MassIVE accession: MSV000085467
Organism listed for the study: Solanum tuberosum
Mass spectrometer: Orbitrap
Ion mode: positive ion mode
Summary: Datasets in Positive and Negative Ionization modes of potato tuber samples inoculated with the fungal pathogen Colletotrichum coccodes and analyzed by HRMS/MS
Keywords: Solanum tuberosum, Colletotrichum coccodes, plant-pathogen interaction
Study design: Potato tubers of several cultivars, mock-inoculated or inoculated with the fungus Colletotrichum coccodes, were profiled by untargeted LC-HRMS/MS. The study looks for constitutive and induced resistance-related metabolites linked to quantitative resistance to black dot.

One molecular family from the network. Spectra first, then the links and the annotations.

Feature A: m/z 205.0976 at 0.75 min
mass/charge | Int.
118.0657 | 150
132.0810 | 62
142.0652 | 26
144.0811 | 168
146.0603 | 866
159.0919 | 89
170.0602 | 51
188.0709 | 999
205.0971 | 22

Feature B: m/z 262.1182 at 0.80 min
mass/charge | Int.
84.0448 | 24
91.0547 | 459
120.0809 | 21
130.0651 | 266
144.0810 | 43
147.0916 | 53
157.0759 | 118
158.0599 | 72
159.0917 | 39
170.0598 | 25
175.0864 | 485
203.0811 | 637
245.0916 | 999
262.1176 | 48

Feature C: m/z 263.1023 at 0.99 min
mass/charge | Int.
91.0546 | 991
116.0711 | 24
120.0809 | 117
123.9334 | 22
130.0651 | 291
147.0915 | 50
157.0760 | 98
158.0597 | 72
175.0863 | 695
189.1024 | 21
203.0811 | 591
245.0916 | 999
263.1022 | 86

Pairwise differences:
B vs A: delta m/z 57.0206, +C2H3NO
C vs B: delta m/z 0.9841, +O -HN

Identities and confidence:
A: Level 2: Tryptophan | C11H12N2O2 | [M+H]+ | NC(Cc1c[nH]c2ccccc12)C(=O)O Could also be O=C(O)CNCc1c[nH]c2ccccc12. Belongs to Organoheterocyclic compounds > Indoles and derivatives.
B: Level 3: related to the [M+H]+ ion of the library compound, O=C(O)CNCc1c[nH]c2ccccc12, with +C2H3NO (+57.0215 Da). Likely C13H15N3O3, observed as [M+H]+. The formula is firmer than the structure.
C: Fragments: 245.0916 C13H13N2O3+, 203.0811 C11H11N2O2+, 175.0863 C10H11N2O+, 130.0651 C9H8N+, 120.0809 C8H10N+, 91.0546 C7H7+. Likely formula C13H14N2O4 ([M+H]+, ion C13H15N2O4+).
